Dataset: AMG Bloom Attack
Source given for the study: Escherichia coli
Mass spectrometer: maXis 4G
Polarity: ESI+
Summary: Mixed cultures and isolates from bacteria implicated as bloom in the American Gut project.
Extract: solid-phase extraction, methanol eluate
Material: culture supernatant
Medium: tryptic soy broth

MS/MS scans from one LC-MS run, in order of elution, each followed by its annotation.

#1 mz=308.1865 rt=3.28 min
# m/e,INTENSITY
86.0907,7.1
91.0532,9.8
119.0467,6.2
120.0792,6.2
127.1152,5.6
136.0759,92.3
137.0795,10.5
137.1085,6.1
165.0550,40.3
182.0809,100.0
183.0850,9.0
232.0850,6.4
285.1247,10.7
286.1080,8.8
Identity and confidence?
Formula C17H25NO4, ion [M+H]+. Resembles Tyr-C8:0 (CCCCCCCC(=O)NC(Cc1ccc(O)cc1)C(=O)O) but not peak for peak; possibly an isomer.
Peak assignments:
m/z 91.0532 C7H7+
m/z 136.0759 C8H10NO+
m/z 165.0550 C9H9O3+
m/z 182.0809 C9H12NO3+

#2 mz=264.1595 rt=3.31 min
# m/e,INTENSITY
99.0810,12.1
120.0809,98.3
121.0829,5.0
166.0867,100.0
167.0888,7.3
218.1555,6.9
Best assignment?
Phe-C6:0, C15H21NO3, [M+H]+, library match (level 2). SMILES CCCCCC(=O)NC(Cc1ccccc1)C(=O)O A positional isomer or stereoisomer could give the same spectrum.
Peak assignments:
m/z 99.0810 C6H11O+ (*C(=O)CCCCC)
m/z 120.0809 C8H10N+ phenylalanine immonium
m/z 166.0867 C9H12NO2+ (*NC(Cc1ccccc1)C(=O)O)
m/z 218.1555 C14H20NO+ (loss of CH2O2)

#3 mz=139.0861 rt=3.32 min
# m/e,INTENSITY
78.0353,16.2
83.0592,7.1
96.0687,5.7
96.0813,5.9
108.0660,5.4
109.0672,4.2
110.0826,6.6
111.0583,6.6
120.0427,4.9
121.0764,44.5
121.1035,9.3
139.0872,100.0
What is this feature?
C7H11N2O+; most likely C7H10N2O as [M+H]+. No structure assigned.
Candidates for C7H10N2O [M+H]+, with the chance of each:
4-methyl-3-prop-2-enyl-1,4-dihydropyrazol-5-one, C=CCC1=NNC(=O)C1C 14%
2-methyl-6,7-dihydro-5H-pyrrolo[1,2-a]imidazol-6-ol, Cc1cn2c(n1)CC(O)C2 4%
1-(2-imino-3H-pyrrol-1-yl)propan-2-one, CC(=O)CN1C=CCC1=N 3%
other 79%
Peak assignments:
m/z 78.0353 C5H4N+ (loss of C2H7NO)
m/z 83.0592 C4H7N2+ (loss of C3H4O)
m/z 96.0813 C6H10N+ (loss of HNCO)
m/z 121.0764 C7H9N2+ (loss of H2O)
m/z 139.0872 precursor

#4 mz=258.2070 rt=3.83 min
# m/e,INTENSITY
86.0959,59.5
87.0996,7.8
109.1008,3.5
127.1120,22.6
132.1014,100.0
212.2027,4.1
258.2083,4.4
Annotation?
C14H28NO3+; most likely C14H27NO3 as [M+H]+. No structure assigned. Likely class: Carboxylic acids and derivatives.
Candidates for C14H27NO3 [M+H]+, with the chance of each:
Leu-C8:0, CCCCCCCC(=O)NC(CC(C)C)C(=O)O 14%
3-methyl-2-(octanoylamino)pentanoic acid, CCCCCCCC(=O)NC(C(=O)O)C(C)CC (in silico) 6%
other 80%
Peak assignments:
m/z 86.0959 C5H12N+
m/z 127.1120 C8H15O+
m/z 132.1014 C6H14NO2+
m/z 258.2083 precursor

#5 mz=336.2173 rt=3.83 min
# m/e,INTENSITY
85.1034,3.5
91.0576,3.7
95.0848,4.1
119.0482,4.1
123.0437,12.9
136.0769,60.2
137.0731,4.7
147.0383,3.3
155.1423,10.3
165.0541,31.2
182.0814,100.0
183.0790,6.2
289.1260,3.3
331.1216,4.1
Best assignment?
[M+H]+ of C19H29NO4. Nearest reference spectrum C10:0 N-Acyl Tyrosine, CCCCCCCCCC(=O)NC(Cc1ccc(O)cc1)C(=O)O; the fit is partial, so an isomer is as likely.
Peak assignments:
m/z 95.0848 C7H11+
m/z 119.0482 C8H7O+
m/z 123.0437 C7H7O2+
m/z 136.0769 C8H10NO+
m/z 155.1423 C10H19O+
m/z 165.0541 C9H9O3+
m/z 182.0814 C9H12NO3+

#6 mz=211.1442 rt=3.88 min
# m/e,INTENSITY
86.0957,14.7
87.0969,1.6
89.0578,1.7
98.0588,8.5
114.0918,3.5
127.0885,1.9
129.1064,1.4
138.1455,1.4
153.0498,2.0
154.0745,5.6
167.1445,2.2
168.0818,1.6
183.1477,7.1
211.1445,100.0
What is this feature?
Ion formula C11H19N2O2+; adduct and structure open. Likely class: Carboxylic acids and derivatives.
Candidates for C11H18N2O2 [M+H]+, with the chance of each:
Cyclo(proline-leucine), CC(C)CC1NC(=O)C2CCCN2C1=O 34%
CCCCC1NC(=O)C2CCCN2C1=O 3%
other 63%
Peak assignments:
m/z 86.0957 C5H12N+
m/z 98.0588 C5H8NO+
m/z 114.0918 C6H12NO+ (loss of C5H7NO)
m/z 183.1477 C10H19N2O+ (loss of CO)
m/z 211.1445 precursor

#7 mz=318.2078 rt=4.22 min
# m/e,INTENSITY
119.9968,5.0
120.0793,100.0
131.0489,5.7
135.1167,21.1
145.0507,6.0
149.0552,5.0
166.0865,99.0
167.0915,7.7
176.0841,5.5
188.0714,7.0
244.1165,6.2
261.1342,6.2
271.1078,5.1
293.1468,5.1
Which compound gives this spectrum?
Ion formula C19H28NO3+; adduct and structure open. Likely class: Carboxylic acids and derivatives.
Peak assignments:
m/z 120.0793 C8H10N+
m/z 131.0489 C9H7O+
m/z 135.1167 C10H15+
m/z 166.0865 C9H12NO2+
m/z 188.0714 C11H10NO2+

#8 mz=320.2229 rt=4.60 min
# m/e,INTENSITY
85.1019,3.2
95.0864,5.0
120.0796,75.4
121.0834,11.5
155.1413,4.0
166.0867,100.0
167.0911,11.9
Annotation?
Putatively Phe-C10:0 (C19H29NO3, [M+H]+): C(CCCCCCCC)C(=O)NC(Cc1ccccc1)C(=O)O.
Peak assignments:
m/z 85.1019 C6H13+
m/z 95.0864 C7H11+
m/z 120.0796 C8H10N+ phenylalanine immonium
m/z 155.1413 C10H19O+ (*C(=O)CCCCCCCCC)
m/z 166.0867 C9H12NO2+ (*NC(Cc1ccccc1)C(=O)O)

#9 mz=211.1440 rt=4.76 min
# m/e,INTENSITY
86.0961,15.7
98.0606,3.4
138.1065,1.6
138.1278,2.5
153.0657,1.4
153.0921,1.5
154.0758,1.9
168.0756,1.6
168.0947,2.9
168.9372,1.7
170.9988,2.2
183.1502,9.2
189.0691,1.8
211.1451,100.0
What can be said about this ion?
Ion formula C11H19N2O2+; adduct and structure open.
Peak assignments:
m/z 86.0961 C5H12N+
m/z 98.0606 C5H8NO+
m/z 138.1278 C9H16N+ (loss of C2H3NO2)
m/z 153.0657 C7H9N2O2+ (loss of C4H10)
m/z 153.0921 C9H13O2+ (loss of C2H6N2)
m/z 183.1502 C10H19N2O+ (loss of CO)
m/z 211.1451 precursor

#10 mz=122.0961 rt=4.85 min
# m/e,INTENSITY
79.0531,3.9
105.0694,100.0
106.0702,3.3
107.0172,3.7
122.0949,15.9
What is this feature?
Ion formula C8H12N+; adduct and structure open.
Peak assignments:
m/z 105.0694 C8H9+ (loss of NH3)
m/z 122.0949 precursor

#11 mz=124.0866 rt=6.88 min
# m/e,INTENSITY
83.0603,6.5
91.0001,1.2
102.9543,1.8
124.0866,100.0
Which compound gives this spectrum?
Ion formula C6H10N3+; adduct and structure open.
Peak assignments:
m/z 83.0603 C4H7N2+ (loss of C2H3N)
m/z 124.0866 precursor

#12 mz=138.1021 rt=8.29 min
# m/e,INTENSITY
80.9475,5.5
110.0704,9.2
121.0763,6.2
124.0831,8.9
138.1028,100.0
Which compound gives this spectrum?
C7H12N3+; most likely C7H11N3 as [M+H]+. No structure assigned.
Candidates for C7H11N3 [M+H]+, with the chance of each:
1-ethyl-6-methylpyrimidin-4-imine, CCn1cnc(=N)cc1C 28%
2-N-ethylpyridine-2,3-diamine, CCNc1ncccc1N 8%
1-ethyl-5-methylpyrazin-2-imine, CCn1cc(C)ncc1=N 6%
other 58%
Peak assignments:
m/z 110.0704 C5H8N3+ (loss of C2H4)
m/z 121.0763 C7H9N2+ (loss of NH3)
m/z 138.1028 precursor
